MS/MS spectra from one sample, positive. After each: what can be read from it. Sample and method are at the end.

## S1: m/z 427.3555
119.0868 (5), 121.0978 (4), 135.1166 (8, C10H15+), 149.0947 (7, C10H13O+), 150.0985 (5), 159.1111 (5), 163.1129 (14), 165.0900 (100, C10H13O2+), 166.0922 (5), 175.1087 (8), 177.0873 (14), 191.1047 (11, C12H15O2+), 201.1257 (4, C14H17O+), 203.1035 (13), 205.1216 (17, C13H17O2+), 220.1390 (6), 233.1527 (11, C15H21O2+), 427.3534 (9, C29H47O2+ (precursor))
Interpretation: Composition C29H47O2+; not identified further. Class: Prenol lipids. Observed at 483 s.
Chance of each structure for C29H46O2 [M+H]+: CC(C)=CCCC(C)=CCCC(C)CCCC1(C)CCc2c(C)c(O)c(C)c(C)c2O1, p=48% | something else, p=52%

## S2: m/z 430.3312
120.0803 (100, C8H10N+), 121.0836 (15), 166.0853 (44, C9H12NO2+), 167.0906 (5)
Interpretation: Likely formula C27H43NO3 ([M+H]+, ion C27H44NO3+). Class: Carboxylic acids and derivatives. Observed at 495 s.

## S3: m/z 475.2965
251.0448 (86, C12H12O4P+), 252.0470 (13), 307.1076 (83, C16H20O4P+), 308.1144 (14, C16H21O4P+•), 357.2726 (5), 363.1716 (100, C20H28O4P+), 364.1736 (27), 419.2320 (6, C24H36O4P+ (loss of C4H8))
Interpretation: Likely formula C28H43O4P ([M+H]+, ion C28H44O4P+). Class: Organic phosphoric acids and derivatives. Observed at 477 s.
Chance of each structure for C28H43O4P [M+H]+: bis(2,4-ditert-butylphenyl) hydrogen phosphate, CC(C)(C)c1ccc(OP(=O)(O)Oc2ccc(C(C)(C)C)cc2C(C)(C)C)c(C(C)(C)C)c1, p=30% | bis(2,6-ditert-butylphenyl) hydrogen phosphate, CC(C)(C)c1cccc(C(C)(C)C)c1OP(=O)(O)Oc1c(C(C)(C)C)cccc1C(C)(C)C, p=7% | CC(C)(C)CC(C)(C)c1ccc(OP(=O)(O)Oc2ccc(C(C)(C)CC(C)(C)C)cc2)cc1, p=4% | bis(3,5-ditert-butylphenyl) hydrogen phosphate, CC(C)(C)c1cc(OP(=O)(O)Oc2cc(C(C)(C)C)cc(C(C)(C)C)c2)cc(C(C)(C)C)c1, p=3% | something else, p=56%

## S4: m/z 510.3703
95.0853 (18, C7H11+), 109.0993 (24), 119.0840 (20, C9H11+), 121.1004 (17, C9H13+), 123.1179 (14), 135.1153 (20, C10H15+), 142.0253 (100, C2H9NO4P+), 147.1171 (54, C11H15+), 149.1312 (22, C11H17+), 161.1319 (42, C12H17+), 162.1336 (12), 175.1457 (20), 189.1628 (12, C14H21+), 201.1597 (12), 203.1767 (11), 215.1794 (15, C16H23+), 229.1921 (10), 243.2116 (13), 247.2415 (12, C18H31+), 259.2404 (11, C19H31+), 369.3510 (80, C27H45+ (piece *C1CCC2(C)C(=CCC3C2CCC2(C)C(C(C)CCCC(C)C)CCC32)C1)), 370.3547 (23)
Interpretation: C29H52NO4P, [M+H]+, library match (level 2). SMILES C12(C)CCC3C(CC=C4CC(OP(=O)(O)OCCN)CCC43C)C1CCC2C(C)CCCC(C)C. Observed at 474 s.

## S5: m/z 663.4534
325.2110 (41), 326.2130 (5), 327.2265 (36), 328.2323 (4), 383.1449 (18), 439.2026 (38, C26H32O4P+), 440.2080 (8), 495.2658 (100, C30H40O4P+), 496.2691 (31), 497.2700 (12), 551.3271 (63, C34H48O4P+), 552.3305 (23), 553.3314 (6), 607.3918 (34), 607.4658 (65), 608.3959 (18, C38H57O4P+•), 608.4673 (16), 660.5282 (7), 663.4478 (13, C42H64O4P+ (precursor))
Interpretation: Formula C42H63O4P, ion [M+H]+. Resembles Tris(2,4-di-tert-butylphenyl)phosphate (CC(C)(C)c1ccc(OP(=O)(Oc2ccc(C(C)(C)C)cc2C(C)(C)C)Oc2ccc(C(C)(C)C)cc2C(C)(C)C)c(C(C)(C)C)c1) but not peak for peak; possibly an isomer. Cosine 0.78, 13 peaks. Observed at 653 s.

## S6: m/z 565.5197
83.0845 (12, C6H11+), 95.0867 (11), 97.1013 (15, C7H13+), 109.0997 (17, C8H13+), 111.1167 (10, C8H15+), 121.1006 (11, C9H13+), 135.1172 (34), 139.1096 (16), 149.1329 (24), 163.1478 (21, C12H19+), 167.1428 (13, C11H19O+), 177.1619 (13, C13H21+), 181.1589 (9), 195.1724 (12, C13H23O+), 247.2422 (57, C18H31+), 248.2468 (10), 265.2528 (100, C18H33O+), 266.2554 (24), 283.2646 (11), 529.4946 (15, C36H65O2+ (loss of 2 H2O)), 562.4880 (38), 563.4941 (19)
Interpretation: Composition C36H69O4+; not identified further. Observed at 681 s.

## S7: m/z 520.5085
236.2376 (9), 252.2698 (10), 264.2679 (100, C18H34N+), 265.2706 (26), 282.2769 (15, C18H36NO+), 502.5007 (4), 517.3712 (5)
Interpretation: Head-group and chain ions give ceramide: Cer 18:1;O2/16:0, C34H67NO3, [M+H-H2O]+. Double-bond positions are not determined. Observed at 635 s.

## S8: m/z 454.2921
155.0075 (6), 239.2384 (5), 282.2760 (21), 313.2730 (100, C19H37O3+), 314.2757 (23)
Interpretation: Lipid: LPE 16:0 (C21H44NO7P, [M+H]+). Observed at 382 s.

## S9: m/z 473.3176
184.8836 (8), 249.0674 (27), 305.1294 (66, C17H22O3P+), 306.1347 (16), 307.1071 (7), 361.1920 (100, C21H30O3P+), 362.1972 (32), 363.1694 (5), 363.2017 (8), 417.2563 (21), 418.2539 (7), 471.3360 (4), 473.3217 (5)
Interpretation: Likely formula C29H45O3P ([M+H]+, ion C29H46O3P+). Class: Benzene and substituted derivatives. Observed at 541 s.
Chance of each structure for C29H45O3P [M+H]+: CC(C)(C)c1ccc(OP(C)(=O)Oc2ccc(C(C)(C)C)cc2C(C)(C)C)c(C(C)(C)C)c1, p=25% | bis(2,4-ditert-butylphenyl) methyl phosphite, COP(Oc1ccc(C(C)(C)C)cc1C(C)(C)C)Oc1ccc(C(C)(C)C)cc1C(C)(C)C, p=14% | Cc1cc(C(C)(C)C)c(OP(O)Oc2ccc(C(C)(C)C)cc2C(C)(C)C)c(C(C)(C)C)c1, p=11% | something else, p=50%

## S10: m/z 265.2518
67.0548 (21, C5H7+), 69.0694 (35, C5H9+), 79.0544 (31, C6H7+), 81.0692 (64, C6H9+), 83.0849 (57, C6H11+), 93.0695 (67, C7H9+), 95.0843 (100, C7H11+), 97.0644 (31, C6H9O+), 97.1001 (35, C7H13+), 107.0848 (59, C8H11+), 109.1000 (44, C8H13+), 111.0792 (18, C7H11O+), 121.1006 (94, C9H13+), 122.1040 (14), 123.1167 (23, C9H15+), 135.1159 (62, C10H15+), 137.1318 (15, C10H17+), 149.1314 (57, C11H17+), 163.1470 (35, C12H19+), 177.1626 (20, C13H21+ (loss of C5H12O)), 247.2426 (36), 265.2504 (33, C18H33O+ (precursor))
Interpretation: Composition C18H33O+; not identified further. Observed at 420 s.

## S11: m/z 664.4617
89.0588 (50, C4H9O2+), 121.0640 (22, C8H9O+), 133.0854 (80, C6H13O3+), 135.0790 (9, C9H11O+), 147.0772 (11), 149.0960 (11, C10H13O+), 165.0913 (33), 166.0902 (10), 177.1118 (25, C8H17O4+), 209.1179 (12, C15H15N+•), 221.1417 (13), 233.1891 (58, C16H25O+), 234.1940 (10), 277.2162 (100, C18H29O2+), 278.2168 (24), 321.2393 (16, C20H33O3+), 639.7088 (9), 647.4344 (32, C34H63O11+ (loss of NH3)), 648.4398 (13), 661.3919 (15), 661.8873 (8), 664.4584 (26, C34H66NO11+ (precursor))
Interpretation: Likely formula C34H62O11 ([M+NH4]+, ion C34H66NO11+). Observed at 406 s.
Chance of each structure for C34H62O11 [M+NH4]+: Oxtoxynol-10, CC(C)(C)CC(C)(C)c1ccc(OCCOCCOCCOCCOCCOCCOCCOCCOCCOCCO)cc1, p=47% | CCCCCCCCc1ccc(OCCOCCOCCOCCOCCOCCOCCOCCOCCOCCO)cc1, p=9% | CCCCCC(C)(C)c1ccc(OCCOCCOCCOCCOCCOCCOCCOCCOCCOCCO)cc1, p=3% | something else, p=41%

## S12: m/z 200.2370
96.9386 (5), 116.1424 (18, C7H18N+ (loss of C6H12)), 161.1051 (6), 200.2374 (100, C13H30N+ (precursor))
Interpretation: Composition C13H30N+; not identified further. Class: Organonitrogen compounds. Observed at 728 s.

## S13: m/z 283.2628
69.0695 (33, C5H9+), 81.0695 (42, C6H9+), 83.0855 (54, C6H11+), 93.0692 (65, C7H9+), 95.0846 (64, C7H11+), 97.0642 (34, C6H9O+), 97.1001 (48, C7H13+), 107.0846 (90, C8H11+), 109.1002 (44, C8H13+), 111.0804 (33, C7H11O+), 121.1000 (91, C9H13+), 123.1152 (15), 125.0956 (26, C8H13O+), 135.1163 (100, C10H15+), 139.1106 (32, C9H15O+), 149.1320 (85, C11H17+), 153.1253 (15), 163.1472 (39), 167.1432 (15, C11H19O+), 177.1625 (24), 191.1785 (18), 247.2411 (21, C18H31+ (loss of 2 H2O))
Interpretation: Composition C18H35O2+; not identified further. Class: Fatty Acyls. Observed at 418 s.

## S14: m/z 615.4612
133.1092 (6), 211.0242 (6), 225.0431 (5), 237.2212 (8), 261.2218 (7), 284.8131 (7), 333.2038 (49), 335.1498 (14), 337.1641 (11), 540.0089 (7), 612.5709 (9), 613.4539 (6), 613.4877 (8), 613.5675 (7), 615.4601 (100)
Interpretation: No annotation. Observed at 562 s.

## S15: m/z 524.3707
86.0963 (4, C5H12N+), 104.1062 (26, C5H14NO+), 124.9988 (7, C2H6O4P+), 184.0727 (100, C5H15NO4P+), 185.0764 (7), 506.3580 (5, C26H53NO6P+ (loss of H2O)), 524.3689 (17, C26H55NO7P+ (precursor))
Interpretation: [M+H]+ of LPC 18:0, C26H54NO7P (rule-based lipid annotation). Observed at 429 s.

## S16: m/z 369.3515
81.0687 (10, C6H9+), 91.0545 (9, C7H7+), 93.0709 (15), 95.0853 (32, C7H11+), 105.0698 (20, C8H9+), 107.0841 (19, C8H11+), 109.1005 (41, C8H13+), 119.0845 (25, C9H11+), 121.1002 (19, C9H13+), 123.1159 (14, C9H15+), 133.1006 (24, C10H13+), 135.1155 (38, C10H15+), 147.1158 (100, C11H15+), 149.1316 (27, C11H17+), 159.1168 (10, C12H15+), 161.1319 (74, C12H17+), 162.1356 (10), 173.1330 (11), 175.1480 (34, C13H19+), 187.1471 (12, C14H19+), 215.1796 (19, C16H23+), 369.3516 (32, C27H45+ (precursor))
Interpretation: Composition C27H45+; not identified further. Observed at 619 s.

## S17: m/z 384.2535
103.0464 (4), 123.0445 (6), 131.0479 (19, C9H7O+), 133.0335 (4), 135.0430 (100, C8H7O2+), 136.0468 (11), 161.0585 (17, C10H9O2+), 175.0752 (10, C11H11O2+), 187.0738 (7, C12H11O2+), 384.2553 (12, C24H34NO3+ (precursor))
Interpretation: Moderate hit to guineensine, CC(C)CNC(=O)C=CC=CCCCCCCC=Cc1ccc2c(c1)OCO2; C24H33NO3 as [M+H]+. The formula is firmer than the structure. Branching and double-bond position are not determined by this spectrum. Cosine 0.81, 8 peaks. Observed at 442 s.

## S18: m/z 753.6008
135.1162 (7, C10H15+), 149.1319 (10, C11H17+), 163.1474 (9, C12H19+), 177.1632 (7, C13H21+), 195.1368 (10, C12H19O2+), 209.1527 (6, C13H21O2+), 223.1686 (4, C14H23O2+), 245.2257 (5, C18H29+), 249.1843 (7, C16H25O2+), 263.1995 (8, C17H27O2+), 323.2722 (10, C24H35+), 341.2828 (17, C24H37O+), 342.2863 (5), 359.2933 (100, C24H39O2+), 360.2961 (27)
Interpretation: Composition C48H81O6+; not identified further. Class: Steroids and steroid derivatives. Observed at 408 s.

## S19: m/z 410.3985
210.2198 (18, C14H28N+), 228.2317 (100, C14H30NO+), 229.2344 (10)
Interpretation: Composition C26H52NO2+; not identified further. Class: Fatty Acyls. Observed at 567 s.

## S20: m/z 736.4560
162.0217 (19, C5H8NO3S+), 165.0901 (55, C10H13O2+), 166.0936 (6), 179.0476 (62), 180.0503 (4), 233.0583 (21), 308.0903 (100), 309.0931 (12), 310.0881 (5, C18H16NO2S+)
Interpretation: Composition C39H66N3O8S+; not identified further. Observed at 478 s.

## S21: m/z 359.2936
81.0691 (28, C6H9+), 93.0689 (23, C7H9+), 95.0849 (59, C7H11+), 107.0852 (57, C8H11+), 109.1003 (48, C8H13+), 119.0847 (19, C9H11+), 121.1007 (60, C9H13+), 133.1008 (28, C10H13+), 135.1157 (100, C10H15+), 147.1153 (21, C11H15+), 149.1319 (88, C11H17+), 151.1105 (15, C10H15O+), 159.1166 (13, C12H15+), 161.1311 (22, C12H17+), 163.1473 (49, C12H19+), 177.1270 (22, C12H17O+), 177.1624 (20, C13H21+), 189.1625 (20, C14H21+), 195.1367 (30, C12H19O2+), 249.1822 (18), 263.1996 (16, C17H27O2+ (loss of C7H12)), 359.2934 (37, C24H39O2+ (precursor))
Interpretation: Composition C24H39O2+; not identified further. Class: Steroids and steroid derivatives. Observed at 408 s.

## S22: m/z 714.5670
158.0823 (7), 201.1623 (5, C15H21+), 215.1795 (8, C16H23+), 304.1876 (4, C18H26NO3+), 321.2577 (14, C24H33+), 322.2610 (5), 332.2204 (4, C20H30NO3+), 339.2681 (27, C24H35O+), 340.2720 (8), 414.2994 (100, C26H40NO3+), 415.3034 (28), 416.3075 (4)
Interpretation: Likely formula C44H75NO6 ([M+H]+, ion C44H76NO6+). Class: Steroids and steroid derivatives. Observed at 591 s.
Chance of each structure for C44H75NO6 [M+H]+: CCCCCCCCC=CCCCCCCCC(=O)OC1CCC2(C)C(CCC3C2CC(O)C2(C)C(C(C)CCC(=O)NCC(=O)O)CCC32)C1 (in silico), p=14% | something else, p=86%

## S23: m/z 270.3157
148.0863 (8), 186.2211 (27, C12H28N+ (loss of C6H12)), 187.2242 (3), 230.1384 (4), 254.2452 (6), 270.3154 (100, C18H40N+ (precursor))
Interpretation: Composition C18H40N+; not identified further. Observed at 729 s.

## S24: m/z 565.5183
81.0695 (12, C6H9+), 95.0842 (17, C7H11+), 97.1009 (16, C7H13+), 107.0843 (10, C8H11+), 109.1003 (13, C8H13+), 111.1156 (16, C8H15+), 121.1005 (29, C9H13+), 123.1167 (12, C9H15+), 125.0961 (11, C8H13O+), 135.1165 (38, C10H15+), 137.1314 (12, C10H17+), 139.1095 (14), 149.1318 (32, C11H17+), 153.1270 (13, C10H17O+), 163.1469 (19, C12H19+), 167.1428 (14, C11H19O+), 177.1629 (18, C13H21+), 191.1787 (14, C14H23+), 247.2409 (48, C18H31+), 265.2520 (100, C18H33O+), 266.2550 (21), 529.4921 (14)
Interpretation: Composition C36H69O4+; not identified further. Class: Fatty Acyls. Observed at 500 s.

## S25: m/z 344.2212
86.0965 (4, C5H12N+ (piece *N1CCCCC1)), 112.0747 (11, C6H10NO+ (piece *C(=O)N1CCCCC1)), 135.0433 (100, C8H7O2+), 136.0468 (8), 222.1849 (5, C14H24NO+ (piece *C=CCCCCCCC(=O)N1CCCCC1)), 344.2197 (20, C21H30NO3+ (precursor))
Interpretation: Level 2: Piperolein B | C21H29NO3 | [M+H]+ | C1CCCCN1C(=O)CCCCCCC=Cc1ccc2c(c1)OCO2. Compound class: Benzodioxoles. Observed at 405 s.

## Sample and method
Organism or sample type: Homo sapiens
Instrument: maXis
Study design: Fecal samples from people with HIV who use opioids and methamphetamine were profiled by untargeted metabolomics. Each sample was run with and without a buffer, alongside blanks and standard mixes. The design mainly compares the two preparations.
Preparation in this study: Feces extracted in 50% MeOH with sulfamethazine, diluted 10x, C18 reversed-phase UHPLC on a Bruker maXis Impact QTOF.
Sample: extract: 50% methanol; method: C18 RP-UHPLC, Bruker maXis Impact; treatment: no buffer; clinical group: HIV infection with opioid and methamphetamine addiction; material: feces
Dataset: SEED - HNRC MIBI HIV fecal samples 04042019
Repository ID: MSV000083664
